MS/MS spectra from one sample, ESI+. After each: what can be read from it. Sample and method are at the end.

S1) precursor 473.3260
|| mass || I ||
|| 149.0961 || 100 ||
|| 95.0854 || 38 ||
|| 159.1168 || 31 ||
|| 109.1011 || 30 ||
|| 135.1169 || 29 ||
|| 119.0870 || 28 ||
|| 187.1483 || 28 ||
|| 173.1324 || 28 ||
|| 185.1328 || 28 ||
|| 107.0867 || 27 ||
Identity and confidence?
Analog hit: Asiatic Acid | CC1CCC2(C(=O)O)CCC3(C)C(=CCC4C5(C)CC(O)C(O)C(C)(CO)C5CCC43C)C2C1C | [M+H-H2O]+ | delta +1.9793 | +O -CH2. That gives C29H45O5+. Treat the relationship as a lead only. Eluted at 265 s.
Fragment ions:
  95.0854 = C7H11+
  107.0867 = C8H11+
  109.1011 = C8H13+
  135.1169 = C10H15+
  149.0961 = C10H13O+
  159.1168 = C12H15+
  173.1324 = C13H17+
  187.1483 = C14H19+

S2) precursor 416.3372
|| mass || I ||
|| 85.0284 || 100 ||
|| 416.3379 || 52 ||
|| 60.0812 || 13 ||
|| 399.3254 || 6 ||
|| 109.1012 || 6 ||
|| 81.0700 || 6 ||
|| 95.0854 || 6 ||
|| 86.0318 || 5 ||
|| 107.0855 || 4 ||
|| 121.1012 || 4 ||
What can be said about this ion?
CAR 16:0;O, C23H45NO5, [M+H]+; acylcarnitine by its class-specific fragments. Eluted at 265 s.
Fragment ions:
  60.0812 = C3H10N+
  81.0700 = C6H9+
  85.0284 = C4H5O2+
  95.0854 = C7H11+
  107.0855 = C8H11+
  109.1012 = C8H13+
  121.1012 = C9H13+
  416.3379 = C23H46NO5+ precursor

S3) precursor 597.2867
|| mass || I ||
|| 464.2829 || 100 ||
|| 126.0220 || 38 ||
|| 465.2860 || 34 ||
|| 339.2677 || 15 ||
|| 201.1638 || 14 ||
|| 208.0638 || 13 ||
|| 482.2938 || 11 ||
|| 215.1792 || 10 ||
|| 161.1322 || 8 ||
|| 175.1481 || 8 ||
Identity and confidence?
Taurochenodeoxycholic acid 3-sulfate, CC(CCC(=O)NCCS(=O)(=O)O)C1CCC2C3C(O)CC4CC(OS(=O)(=O)O)CCC4(C)C3CCC12C or a close isomer (C26H45NO9S2, [M+NH4]+). Class: Steroids and steroid derivatives. Eluted at 266 s.
Fragment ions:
  126.0220 = C2H8NO3S+
  161.1322 = C12H17+
  175.1481 = C13H19+
  201.1638 = C15H21+
  208.0638 = C7H14NO4S+
  215.1792 = C16H23+
  339.2677 = C24H35O+
  482.2938 = C23H48NO5S2+
Structure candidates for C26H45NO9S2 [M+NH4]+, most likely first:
  Taurochenodeoxycholic acid 3-sulfate, CC(CCC(=O)NCCS(=O)(=O)O)C1CCC2C3C(O)CC4CC(OS(=O)(=O)O)CCC4(C)C3CCC12C: 0.38
  Taurochenodeoxycholic acid 7-sulfate, CC(CCC(=O)NCCS(=O)(=O)O)C1CCC2C3C(OS(=O)(=O)O)CC4CC(O)CCC4(C)C3CCC12C: 0.12
  taurodeoxycholic acid 3-sulfate, CC(CCC(=O)NCCS(=O)(=O)O)C1CCC2C3CCC4CC(OS(=O)(=O)O)CCC4(C)C3CC(O)C12C: 0.09
  something else: 0.41

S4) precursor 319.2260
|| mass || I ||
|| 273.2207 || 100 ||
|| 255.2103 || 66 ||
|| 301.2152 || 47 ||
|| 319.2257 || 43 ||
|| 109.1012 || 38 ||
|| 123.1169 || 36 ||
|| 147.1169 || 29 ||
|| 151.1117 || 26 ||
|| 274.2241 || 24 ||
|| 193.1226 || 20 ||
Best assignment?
Ion formula C20H31O3+; adduct and structure open. Class: Prenol lipids. Eluted at 269 s.
Fragment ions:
  109.1012 = C8H13+
  123.1169 = C9H15+
  147.1169 = C11H15+
  151.1117 = C10H15O+
  193.1226 = C12H17O2+
  255.2103 = C19H27+ (loss of CH2O2 + H2O)
  273.2207 = C19H29O+ (loss of CH2O2)
  301.2152 = C20H29O2+ (loss of H2O)
  319.2257 = C20H31O3+ precursor

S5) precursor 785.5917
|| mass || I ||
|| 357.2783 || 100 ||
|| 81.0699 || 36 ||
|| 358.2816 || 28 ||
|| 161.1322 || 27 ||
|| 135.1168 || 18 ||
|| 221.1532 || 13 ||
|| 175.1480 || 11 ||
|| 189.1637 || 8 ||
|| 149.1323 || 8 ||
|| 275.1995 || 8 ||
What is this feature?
Ion formula C48H81O8+; adduct and structure open. Class: Steroids and steroid derivatives. Eluted at 272 s.
Fragment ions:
  81.0699 = C6H9+
  135.1168 = C10H15+
  149.1323 = C11H17+
  161.1322 = C12H17+
  175.1480 = C13H19+
  189.1637 = C14H21+
  221.1532 = C14H21O2+
  275.1995 = C18H27O2+
  357.2783 = C24H37O2+
Structure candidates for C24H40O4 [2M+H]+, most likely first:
  Hyodeoxycholic acid, CC(CCC(=O)O)C1CCC2C3CC(O)C4CC(O)CCC4(C)C3CCC12C: 0.30
  ChenoDeoxyCholic acid, CC(CCC(=O)O)C1CCC2C3C(O)CC4CC(O)CCC4(C)C3CCC12C: 0.12
  CC(CCC(=O)O)C1CCC2C3CCC4CC(O)CCC4(C)C3C(O)CC12C: 0.04
  something else: 0.54

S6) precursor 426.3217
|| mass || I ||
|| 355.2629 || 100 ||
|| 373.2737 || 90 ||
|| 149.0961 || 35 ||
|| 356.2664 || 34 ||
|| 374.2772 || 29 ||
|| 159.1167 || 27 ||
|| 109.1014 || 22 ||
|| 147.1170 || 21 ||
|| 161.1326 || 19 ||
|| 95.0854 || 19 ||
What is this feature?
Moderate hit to cholic acid, CC(CCC(=O)O)C1CCC2C3C(O)CC4CC(O)CCC4(C)C3CC(O)C12C; C24H40O5 as [M+NH4]+. The formula is firmer than the structure. (Lipids and lipid-like molecules / Steroids and steroid derivatives). Eluted at 275 s.
Fragment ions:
  95.0854 = C7H11+
  147.1170 = C11H15+
  159.1167 = C12H15+
  161.1326 = C12H17+
  355.2629 = C24H35O2+ (loss of H9NO3)
  373.2737 = C24H37O3+ (loss of 2 H2O + NH3)

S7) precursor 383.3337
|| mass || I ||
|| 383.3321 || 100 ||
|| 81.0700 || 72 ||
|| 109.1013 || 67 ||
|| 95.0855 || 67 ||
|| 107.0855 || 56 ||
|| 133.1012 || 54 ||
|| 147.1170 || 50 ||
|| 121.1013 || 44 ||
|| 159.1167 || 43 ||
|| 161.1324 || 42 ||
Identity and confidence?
Ion formula C27H43O+; adduct and structure open. Eluted at 276 s.
Fragment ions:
  81.0700 = C6H9+
  95.0855 = C7H11+
  107.0855 = C8H11+
  109.1013 = C8H13+
  121.1013 = C9H13+
  133.1012 = C10H13+
  147.1170 = C11H15+
  159.1167 = C12H15+
  161.1324 = C12H17+
  383.3321 = C27H43O+ precursor

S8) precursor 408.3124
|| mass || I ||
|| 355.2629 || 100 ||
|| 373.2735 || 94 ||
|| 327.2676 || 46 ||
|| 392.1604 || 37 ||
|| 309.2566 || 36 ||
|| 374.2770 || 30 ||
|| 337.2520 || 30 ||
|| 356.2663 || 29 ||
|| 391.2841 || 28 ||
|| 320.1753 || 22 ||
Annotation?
Level 3: C24H38O4 | [M+NH4]+ | 12-Ketolithocholic acid or isomer | CC(CCC(=O)O)C1CCC2C3CCC4CC(O)CCC4(C)C3CC(=O)C12C. (Lipids and lipid-like molecules / Steroids and steroid derivatives). Eluted at 279 s.
Fragment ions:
  309.2566 = C23H33+ (loss of CH9NO4)
  337.2520 = C24H33O+ (loss of H9NO3)
  355.2629 = C24H35O2+ (loss of 2 H2O + NH3)
  373.2735 = C24H37O3+ (loss of H2O + NH3)
  391.2841 = C24H39O4+ (loss of NH3)

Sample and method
Organism: Mus musculus
Instrument: Q-Exactive
Preparation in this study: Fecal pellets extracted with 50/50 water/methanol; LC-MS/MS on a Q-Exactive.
This injection: dose: 8 weeks; treatment: room air control; extract: 50/50 water/methanol; latitude and longitude as deposited: 32.84 N, 117.26 W; medium: high-fat diet; cage: 4; material: feces; time: collection 13; setting: On counter; genotype: LDLR knockout
Study: Mouse Fecal Metabolites
Repository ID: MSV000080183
